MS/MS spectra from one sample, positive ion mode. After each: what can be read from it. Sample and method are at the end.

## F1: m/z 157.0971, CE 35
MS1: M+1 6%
42.0337 ... 2 / 70.0649 ... 100 <C4H8N+> / 79.0210 ... 7 / 111.0914 ... 11 <C6H11N2+> / 115.0863 ... 3 / 157.0970 ... 14 <C7H13N2O2+ precursor>
Ion C7H13N2O2+, likely [M+H]+ of C7H12N2O2; structure open. Likely class: Carboxylic acids and derivatives. RT 90 s.

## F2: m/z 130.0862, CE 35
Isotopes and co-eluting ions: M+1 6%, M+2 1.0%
42.0336 ... 2 / 67.0539 ... 3 / 84.0441 ... 3 / 84.0804 ... 100 <C5H10N+> / 130.0858 ... 6 <C6H12NO2+ precursor>
The ion is C6H12NO2+. Likely class: Carboxylic acids and derivatives. May be an in-source fragment. RT 90 s.

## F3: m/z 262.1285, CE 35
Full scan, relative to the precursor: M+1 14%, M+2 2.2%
45.0333 ... 8 <C2H5O+> / 55.0540 ... 14 <C4H7+> / 56.0492 ... 6 <C3H6N+> / 57.0332 ... 9 <C3H5O+> / 59.0363 ... 10 / 69.0331 ... 21 <C4H5O+> / 72.0804 ... 100 <C4H10N+> / 82.0647 ... 6 <C5H8N+> / 84.0804 ... 70 <C5H10N+> / 85.0280 ... 49 <C4H5O2+> / 86.0961 ... 10 <C5H12N+> / 87.0311 ... 30 / 97.0280 ... 28 <C5H5O2+> / 99.0436 ... 8 <C5H7O2+> / 102.0909 ... 22 <C5H12NO+> / 112.0388 ... 24 <C5H6NO2+> / 114.0909 ... 16 <C6H12NO+> / 118.0858 ... 36 <C5H12NO2+> / 127.0384 ... 16 <C6H7O3+> / 130.0858 ... 26 <C6H12NO2+> / 137.0453 ... 29 / 143.0572 ... 12 / 150.0908 ... 9 <C9H12NO+> / 161.0676 ... 8 / 198.1118 ... 13 <C10H16NO3+> / 216.1223 ... 34 <C10H18NO4+> / 244.1173 ... 20 <C11H18NO5+> / 262.1279 ... 18 <C11H20NO6+ precursor>
acylcarnitine; CAR 4:1;O2; C11H19NO6; [M+H]+. The places of the oxygens and of any double bond are not determined. RT 90 s.

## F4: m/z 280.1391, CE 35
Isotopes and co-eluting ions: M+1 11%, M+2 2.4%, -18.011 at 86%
55.0540 ... 10 <C4H7+> / 57.0332 ... 7 / 69.0332 ... 17 / 72.0805 ... 100 <C4H10N+> / 84.0805 ... 55 <C5H10N+> / 85.0281 ... 14 <C4H5O2+> / 86.0961 ... 12 <C5H12N+> / 87.0312 ... 19 / 97.0280 ... 23 <C5H5O2+> / 99.0437 ... 6 / 102.0910 ... 17 <C5H12NO+> / 112.0388 ... 19 / 114.0910 ... 19 <C6H12NO+> / 115.9551 ... 7 / 118.0859 ... 34 <C5H12NO2+> / 127.0385 ... 12 / 130.0858 ... 23 <C6H12NO2+> / 133.9657 ... 9 / 143.0573 ... 13 / 150.0909 ... 8 <C9H12NO+> / 151.9765 ... 6 / 154.0858 ... 6 <C8H12NO2+> / 161.0678 ... 6 / 198.1119 ... 14 <C10H16NO3+> / 216.1225 ... 42 <C10H18NO4+> / 234.1338 ... 5 <C10H20NO5+> / 244.1175 ... 27 <C11H18NO5+> / 262.1278 ... 39 <C11H20NO6+>
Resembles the [M+H]+ spectrum of a known compound (CC(C)(C)C(N)C(=O)OCC(=O)C(O)C(O)C(O)CO, m/z 294.1547); the precursor differs by -CH2. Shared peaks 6, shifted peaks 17. That gives C11H21NO7 ([M+H]+). The link is tentative. RT 91 s.

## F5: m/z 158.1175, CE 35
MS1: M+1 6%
41.0384 ... 5 <C3H5+> / 42.0337 ... 5 <C2H4N+> / 43.0176 ... 7 <C2H3O+> / 44.0494 ... 4 <C2H6N+> / 54.9466 ... 9 / 55.9342 ... 16 / 56.9646 ... 4 / 57.0696 ... 10 <C4H9+> / 58.0649 ... 100 <C3H8N+> / 60.9862 ... 10 / 67.0539 ... 8 <C5H7+> / 70.0648 ... 10 <C4H8N+> / 70.9414 ... 7 / 71.0682 ... 4 / 72.0443 ... 4 <C3H6NO+> / 72.9368 ... 14 / 78.9967 ... 28 / 80.9447 ... 10 / 85.0645 ... 7 <C5H9O+> / 95.0488 ... 5 <C6H7O+> / 97.0072 ... 26 / 98.0962 ... 9 <C6H12N+> / 102.0544 ... 8 <C4H8NO2+> / 106.9916 ... 15 / 111.9677 ... 7 / 114.9713 ... 4 / 125.0021 ... 9 / 158.1170 ... 62 <C8H16NO2+ precursor>
The ion is C8H16NO2+. RT 91 s.

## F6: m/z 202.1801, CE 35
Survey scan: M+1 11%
41.0384 ... 2 <C3H5+> / 44.0493 ... 22 <C2H6N+> / 45.0333 ... 2 <C2H5O+> / 57.0696 ... 10 <C4H9+> / 58.0649 ... 4 <C3H8N+> / 59.0489 ... 2 <C3H7O+> / 62.0598 ... 48 <C2H8NO+> / 67.0539 ... 3 <C5H7+> / 81.0696 ... 6 <C6H9+> / 84.0805 ... 14 <C5H10N+ tetrahydropyridinium (piperidine type)> / 85.0645 ... 18 <C5H9O+> / 102.0910 ... 100 <C5H12NO+> / 123.1165 ... 3 <C9H15+> / 202.1799 ... 23 <C11H24NO2+ precursor>
4-Hydroxy-1-(2-hydroxyethyl)-2,2,6,6-tetramethylpiperidine, C11H23NO2, [M+H]+, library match (level 2). SMILES CC1(C)CC(O)CC(C)(C)N1CCO. RT 93 s.

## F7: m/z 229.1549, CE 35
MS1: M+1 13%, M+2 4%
58.0649 ... 14 <C3H8N+> / 59.0727 ... 4 / 60.0805 ... 16 <C3H10N+> / 68.0492 ... 3 / 70.0649 ... 100 <C4H8N+> / 96.0805 ... 5 <C6H10N+> / 98.0597 ... 2 / 114.0547 ... 7 <C5H8NO2+> / 114.0910 ... 3 / 124.0754 ... 4 <C7H10NO+> / 142.0860 ... 38 <C7H12NO2+> / 229.1545 ... 30 <C11H21N2O3+ precursor>
The ion is C11H21N2O3+. Likely class: Carboxylic acids and derivatives. RT 97 s.
Possible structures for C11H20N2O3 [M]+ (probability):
- Tmap, CC(C(=O)N1CCCC1C(=O)[O-])[N+](C)(C)C 30%
- something else 70%

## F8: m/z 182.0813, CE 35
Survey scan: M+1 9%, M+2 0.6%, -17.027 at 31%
77.0383 ... 3 <C6H5+ phenyl> / 91.0539 ... 100 <C7H7+ benzyl/tropylium> / 95.0488 ... 40 <C6H7O+ (*c1ccc(O)cc1)> / 107.0488 ... 4 <C7H7O+ hydroxybenzyl> / 119.0488 ... 34 <C8H7O+> / 123.0437 ... 32 <C7H7O2+> / 136.0753 ... 49 <C8H10NO+ tyrosine immonium> / 147.0436 ... 6 <C9H7O2+> / 165.0542 ... 9 <C9H9O3+>
[M+H]+, C9H11NO3, NC(Cc1ccc(O)cc1)C(=O)O, Tyrosine [level 2]. Belongs to Organic acids and derivatives > Carboxylic acids and derivatives. RT 98 s.

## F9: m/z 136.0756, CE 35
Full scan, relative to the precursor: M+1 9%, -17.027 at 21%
65.0383 ... 9 <C5H5+> / 91.0539 ... 100 <C7H7+> / 107.0488 ... 8 <C7H7O+> / 119.0488 ... 11 <C8H7O+> / 136.0753 ... 10 <C8H10NO+ precursor>
The ion is C8H10NO+. Likely class: Phenols. May be an in-source fragment. RT 98 s.

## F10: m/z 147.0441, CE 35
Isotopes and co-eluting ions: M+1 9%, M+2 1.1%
65.0383 ... 33 <C5H5+> / 84.0441 ... 7 / 91.0539 ... 100 <C7H7+> / 95.0488 ... 3 / 103.0538 ... 7 <C8H7+> / 119.0487 ... 61 <C8H7O+> / 147.0436 ... 10 <C9H7O2+ precursor>
The ion is C9H7O2+. May be an in-source fragment. RT 99 s.

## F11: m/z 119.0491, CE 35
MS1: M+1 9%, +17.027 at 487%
65.0383 ... 43 <C5H5+> / 91.0539 ... 100 <C7H7+> / 119.0487 ... 17 <C8H7O+ precursor>
The ion is C8H7O+. RT 99 s.

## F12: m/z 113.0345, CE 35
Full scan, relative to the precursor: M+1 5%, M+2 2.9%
40.0180 ... 3 <C2H2N+> / 41.0384 ... 3 / 42.0336 ... 12 <C2H4N+> / 43.0177 ... 27 <C2H3O+> / 44.0129 ... 2 / 53.0019 ... 3 <C3HO+> / 67.0539 ... 5 / 68.0128 ... 7 <C3H2NO+> / 70.0031 ... 2 / 70.0284 ... 100 <C3H4NO+> / 95.0236 ... 6 <C4H3N2O+> / 96.0076 ... 49 <C4H2NO2+> / 113.0341 ... 68 <C4H5N2O2+ precursor>
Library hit: Uracil; C4H4N2O2; [M+H]+; O=c1cc[nH]c(=O)[nH]1. (Diazines). RT 100 s.

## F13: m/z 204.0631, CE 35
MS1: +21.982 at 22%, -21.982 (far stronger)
43.0177 ... 3 / 57.0333 ... 2 / 60.0805 ... 12 / 85.0281 ... 100 <C4H5O2+>
The ion is C9H11NNaO3+. Another ion of the same compound would help confirm this. RT 101 s.

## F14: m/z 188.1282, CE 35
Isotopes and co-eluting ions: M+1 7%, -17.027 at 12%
43.0177 ... 9 <C2H3O+> / 47.8988 ... 5 / 55.0177 ... 8 <C3H3O+> / 55.9342 ... 12 / 56.9419 ... 8 / 56.9646 ... 10 / 61.0282 ... 9 <C2H5O2+> / 67.0540 ... 12 <C5H7+> / 72.9369 ... 7 / 78.9494 ... 6 / 79.0539 ... 19 <C6H7+> / 80.9448 ... 8 / 84.0804 ... 7 <C5H10N+> / 91.0538 ... 22 <C7H7+> / 93.0695 ... 100 <C7H9+> / 95.0851 ... 5 <C7H11+> / 105.0446 ... 5 / 107.0850 ... 16 <C8H11+> / 111.0804 ... 9 <C7H11O+> / 116.9658 ... 8 / 142.9812 ... 7 / 147.8660 ... 5 / 151.0806 ... 5 / 152.1069 ... 10 <C9H14NO+> / 153.0904 ... 8 <C9H13O2+> / 188.1278 ... 27 <C9H18NO3+ precursor>
The ion is C9H18NO3+. RT 102 s.

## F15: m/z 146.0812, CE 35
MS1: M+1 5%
60.0441 ... 2 / 82.0648 ... 3 / 84.0804 ... 100 <C5H10N+> / 146.0808 ... 17 <C6H12NO3+ precursor>
Ion C6H12NO3+, likely [M+H]+ of C6H11NO3; structure open. RT 103 s.

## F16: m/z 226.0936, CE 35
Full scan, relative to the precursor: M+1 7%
45.0333 ... 36 / 91.0540 ... 3 / 110.0347 ... 9 <C4H4N3O+> / 128.0452 ... 4 <C4H6N3O2+> / 135.0299 ... 9 <C5H3N4O+> / 152.0565 ... 100 <C5H6N5O+> / 153.0405 ... 13 <C5H5N4O2+>
Tentative: Acyclovir (C8H11N5O3, [M+H]+), Nc1nc2c(ncn2COCCO)c(=O)[nH]1, or a close isomer. Belongs to Organoheterocyclic compounds / Imidazopyrimidines. RT 122 s.

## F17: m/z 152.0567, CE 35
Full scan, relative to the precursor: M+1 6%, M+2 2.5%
43.0289 ... 22 / 45.0333 ... 4 / 46.0367 ... 3 / 55.0289 ... 23 <C2H3N2+> / 58.0649 ... 9 / 59.0727 ... 8 / 65.0132 ... 2 / 68.0128 ... 2 / 79.0540 ... 3 / 80.0241 ... 8 <C3H2N3+> / 82.0398 ... 9 <C3H4N3+> / 87.9932 ... 3 / 92.9001 ... 4 / 93.0081 ... 4 <C4HN2O+> / 106.0037 ... 2 / 106.1463 ... 4 / 107.0349 ... 7 <C4H3N4+> / 109.0507 ... 6 <C4H5N4+> / 110.0346 ... 47 <C4H4N3O+> / 110.0599 ... 3 / 114.9709 ... 2 / 124.0754 ... 2 / 128.0452 ... 17 / 128.9865 ... 3 / 134.0459 ... 3 <C5H4N5+> / 135.0299 ... 26 <C5H3N4O+> / 136.0138 ... 2 / 152.0565 ... 100 <C5H6N5O+ precursor>
The ion is C5H6N5O+. Likely class: Imidazopyrimidines. May be an in-source fragment. RT 122 s.

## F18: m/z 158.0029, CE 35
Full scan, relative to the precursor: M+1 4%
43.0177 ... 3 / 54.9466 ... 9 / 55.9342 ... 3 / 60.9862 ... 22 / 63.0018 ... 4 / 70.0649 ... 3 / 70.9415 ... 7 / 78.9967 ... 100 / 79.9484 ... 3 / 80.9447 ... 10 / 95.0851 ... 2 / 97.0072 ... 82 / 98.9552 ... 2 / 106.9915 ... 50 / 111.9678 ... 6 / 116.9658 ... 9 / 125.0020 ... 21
No annotation. RT 137 s.

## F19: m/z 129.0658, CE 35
41.0384 ... 100 <C3H5+> / 43.0177 ... 6 / 43.0541 ... 4 / 44.0130 ... 3 <CH2NO+> / 45.0335 ... 2 / 55.0176 ... 2 / 55.0540 ... 20 / 55.9342 ... 38 / 56.0129 ... 25 <C2H2NO+> / 57.0696 ... 6 / 58.0649 ... 40 <C3H8N+> / 59.0489 ... 5 / 68.9969 ... 3 / 69.0332 ... 43 <C4H5O+> / 69.0696 ... 20 / 73.0395 ... 3 <C2H5N2O+> / 73.0645 ... 5 / 83.0489 ... 3 / 83.0852 ... 2 / 84.0441 ... 24 <C4H6NO+> / 86.0597 ... 38 <C4H8NO+> / 87.9932 ... 3 / 96.9607 ... 3 / 106.0036 ... 2 / 114.9711 ... 6 / 129.0654 ... 14 <C5H9N2O2+ precursor>
[M+H]+ of C5H8N2O2. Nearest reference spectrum 5,6-dihydro thymine, CC1CN=C(O)N=C1O; the fit is partial, so an isomer is as likely. Class: Organoheterocyclic compounds / Diazines. RT 139 s.

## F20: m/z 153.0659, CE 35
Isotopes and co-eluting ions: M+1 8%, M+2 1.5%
41.0384 ... 4 <C3H5+> / 42.0337 ... 8 <C2H4N+> / 43.0177 ... 6 <C2H3O+> / 44.0129 ... 4 <CH2NO+> / 53.0384 ... 10 <C4H5+> / 55.0540 ... 3 <C4H7+> / 59.0674 ... 3 / 65.0384 ... 7 <C5H5+> / 67.0414 ... 9 / 67.0540 ... 2 <C5H7+> / 69.0697 ... 2 <C5H9+> / 70.0285 ... 8 <C3H4NO+> / 78.0336 ... 5 <C5H4N+> / 78.9968 ... 2 / 79.0540 ... 1 / 80.0492 ... 17 <C5H6N+> / 82.0649 ... 6 <C5H8N+> / 84.0442 ... 7 <C4H6NO+> / 92.0492 ... 11 <C6H6N+> / 95.0364 ... 2 / 96.0441 ... 17 <C5H6NO+> / 97.0073 ... 4 / 97.0646 ... 4 <C6H9O+> / 108.0442 ... 7 <C6H6NO+> / 110.0598 ... 44 <C6H8NO+> / 122.0234 ... 6 <C6H4NO2+> / 126.0547 ... 41 <C6H8NO2+> / 153.0657 ... 100 <C7H9N2O2+ precursor>
N1-Methyl-2-pyridone-5-carboxamide, Cn1cc(C(N)=O)ccc1=O or a close isomer (C7H8N2O2, [M+H]+). Likely class: Pyridines and derivatives. RT 149 s.
Possible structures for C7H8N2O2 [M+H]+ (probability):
- N1-Methyl-2-pyridone-5-carboxamide, Cn1cc(C(N)=O)ccc1=O 47%
- something else 53%

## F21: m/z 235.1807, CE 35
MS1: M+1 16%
56.0492 ... 3 / 58.0649 ... 4 / 86.0961 ... 100 <C5H12N+> / 102.0545 ... 3 / 235.1799 ... 2 <C14H23N2O+ precursor>
Ion C14H23N2O+, likely [M+H]+ of C14H22N2O; structure open. Likely class: Benzene and substituted derivatives. RT 150 s.

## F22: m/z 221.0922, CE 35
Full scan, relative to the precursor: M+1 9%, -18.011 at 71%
74.0233 ... 3 / 79.0541 ... 2 / 82.0286 ... 4 / 94.0647 ... 8 <C6H8N+> / 103.0536 ... 2 / 104.0489 ... 3 / 130.0647 ... 100 <C9H8N+> / 132.0439 ... 49 <C8H6NO+> / 148.0755 ... 3 / 157.0756 ... 31 <C10H9N2+> / 158.0596 ... 49 <C10H8NO+> / 175.0861 ... 38 <C10H11N2O+> / 203.0810 ... 8 <C11H11N2O2+> / 221.0913 ... 3 <C11H13N2O3+ precursor>
Ion C11H13N2O3+, likely [M+H]+ of C11H12N2O3; structure open. Likely class: Indoles and derivatives. RT 152 s.
Possible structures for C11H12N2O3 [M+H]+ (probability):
- Oxindolylalanine, NC(CC1C(=O)Nc2ccccc21)C(=O)O 35%
- 2-amino-3-(3-hydroxyindol-3-yl)propanoic acid, NC(CC1(O)C=Nc2ccccc21)C(=O)O 5%
- 2-(3-amino-2-oxo-3,4-dihydro-1H-quinolin-4-yl)acetic acid, NC1C(=O)Nc2ccccc2C1CC(=O)O 4%
- NC1CC2(O)C(O)c3ccccc3N2C1=O (in silico) 3%
- something else 53%

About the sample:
Organism: Homo sapiens
Mass spectrometer: Thermo Orbitrap Fusion Lumos Tribrid
Material: bone marrow serum
Method: reversed-phase positive
Time: day 28 after CAR T infusion
Treatment: CD19 CAR T cell therapy
Clinical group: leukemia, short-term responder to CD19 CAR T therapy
Sample: sample source: Bone marrow serum
Project: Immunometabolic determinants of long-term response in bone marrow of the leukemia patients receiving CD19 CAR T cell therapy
